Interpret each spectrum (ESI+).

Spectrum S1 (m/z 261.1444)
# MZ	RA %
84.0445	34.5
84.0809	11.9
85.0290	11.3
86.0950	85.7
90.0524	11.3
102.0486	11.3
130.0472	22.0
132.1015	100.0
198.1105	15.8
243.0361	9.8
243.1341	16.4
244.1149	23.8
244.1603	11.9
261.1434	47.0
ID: Losses: C5H7NO3 (pyroglutamic acid) to 132.1015. Diagnostic: 86.0950 leucine/isoleucine immonium. Formula C11H20N2O5, ion [M+H]+. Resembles gamma-Glutamylleucine (CC(C)CC(NC(=O)CCC(N)C(=O)O)C(=O)O) but not peak for peak; possibly an isomer. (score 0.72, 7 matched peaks). Elutes at 1.0 min.

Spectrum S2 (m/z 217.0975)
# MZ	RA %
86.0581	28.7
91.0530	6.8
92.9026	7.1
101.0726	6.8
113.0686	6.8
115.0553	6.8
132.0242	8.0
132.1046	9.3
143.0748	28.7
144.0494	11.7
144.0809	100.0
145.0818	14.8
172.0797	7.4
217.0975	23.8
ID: Fragment formulas: 144.0809 C10H10N+, 91.0530 C7H7+. Ion C12H13N2O2+, likely [M+H]+ of C12H12N2O2; structure open. (p = 0.93). Elutes at 1.5 min.

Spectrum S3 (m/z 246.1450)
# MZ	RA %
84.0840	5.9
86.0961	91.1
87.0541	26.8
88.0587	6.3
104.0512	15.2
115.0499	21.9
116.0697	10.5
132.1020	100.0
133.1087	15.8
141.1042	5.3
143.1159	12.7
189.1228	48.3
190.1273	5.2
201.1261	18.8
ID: Fragment formulas: 189.1228 C8H17N2O3+, 132.1020 C6H14NO2+, 86.0961 C5H12N+. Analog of H-Gly-Gly-Pro-OH (NCC(=O)NCC(=O)N1CCCC1C(=O)O); mass difference +16.0313, +CH4. Formula C10H19N3O4, [M+H]+. The scaffold is a hypothesis. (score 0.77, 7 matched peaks). Elutes at 0.7 min.

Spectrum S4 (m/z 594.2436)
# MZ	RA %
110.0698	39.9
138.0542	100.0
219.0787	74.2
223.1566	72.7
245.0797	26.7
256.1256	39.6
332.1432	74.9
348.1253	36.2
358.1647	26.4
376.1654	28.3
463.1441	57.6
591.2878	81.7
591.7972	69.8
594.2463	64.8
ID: Fragment formulas: 332.1432 C13H22N3O7+, 138.0542 C7H8NO2+. Ion C23H40N5O11S+, likely [M+H]+ of C23H39N5O11S; structure open. (p = 0.93). Elutes at 1.5 min.

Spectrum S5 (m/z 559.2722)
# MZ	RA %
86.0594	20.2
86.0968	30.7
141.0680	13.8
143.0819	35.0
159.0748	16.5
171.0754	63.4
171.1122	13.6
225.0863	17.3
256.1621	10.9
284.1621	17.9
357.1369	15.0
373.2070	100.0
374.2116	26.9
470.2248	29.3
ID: Main product ions: 171.0754 C7H11N2O3+, 143.0819 C6H11N2O2+, 86.0968 C5H12N+. Ion C23H39N6O10+, likely [M+H]+ of C23H38N6O10; structure open. (p = 0.91). Elutes at 1.1 min.

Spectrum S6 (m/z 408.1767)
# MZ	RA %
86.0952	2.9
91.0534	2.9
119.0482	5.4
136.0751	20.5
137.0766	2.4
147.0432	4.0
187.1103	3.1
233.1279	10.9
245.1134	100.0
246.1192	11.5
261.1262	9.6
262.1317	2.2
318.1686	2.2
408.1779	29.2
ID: Fragment formulas: 245.1134 C10H17N2O5+, 233.1279 C13H17N2O2+, 147.0432 C9H7O2+, 136.0751 C8H10NO+, 119.0482 C8H7O+. Composition C19H26N3O7+; not identified further. (p = 1.00). Elutes at 0.8 min.

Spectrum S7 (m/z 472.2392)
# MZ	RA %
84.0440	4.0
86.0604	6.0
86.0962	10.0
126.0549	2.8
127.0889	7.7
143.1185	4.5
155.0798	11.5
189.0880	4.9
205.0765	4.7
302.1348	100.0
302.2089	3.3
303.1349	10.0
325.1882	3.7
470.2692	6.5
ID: Assigned ions: 302.1348 C12H20N3O6+, 205.0765 C14H9N2+, 86.0962 C5H12N+, 86.0604 C4H8NO+. Ion C20H34N5O8+, likely [M+H]+ of C20H33N5O8; structure open. (p = 0.94). Elutes at 2.1 min.
Ranked candidates for C20H33N5O8 [M+H]+: 5% CCC(C)C(NC(=O)CN)C(=O)N1CCCC1C(=O)NCC(=O)NC(CCC(=O)O)C(=O)O (in silico); 5% CC(C)CC(NC(=O)CN)C(=O)N1CCCC1C(=O)NCC(=O)NC(CCC(=O)O)C(=O)O (in silico); 90% not listed

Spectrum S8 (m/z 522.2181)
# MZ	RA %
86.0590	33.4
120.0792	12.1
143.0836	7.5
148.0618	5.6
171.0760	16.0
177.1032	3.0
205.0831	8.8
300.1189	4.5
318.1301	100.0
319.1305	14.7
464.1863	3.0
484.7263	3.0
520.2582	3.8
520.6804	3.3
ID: Peaks explained: 171.0760 C7H11N2O3+, 120.0792 C8H10N+, 86.0590 C4H8NO+. Ion C23H32N5O9+, likely [M+H]+ of C23H31N5O9; structure open. (p = 0.94). Elutes at 2.0 min.
Ranked candidates for C23H31N5O9 [M+H]+: 20% NCC(=O)NC(Cc1ccccc1)C(=O)N1CC(O)CC1C(=O)NCC(=O)NC(CCC(=O)O)C(=O)O (in silico); 80% not listed

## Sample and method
Species named by the depositors: Homo sapiens
MS platform: maXis
Method: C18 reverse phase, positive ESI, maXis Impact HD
Strain: Streptococcus sp. AC15
Setting: aerobic
Medium: brain heart infusion broth
Extract: SPE, 100% methanol elution
Material: culture supernatant
Study: HMP cultures full set
Keywords: bacteria, cultures, gut
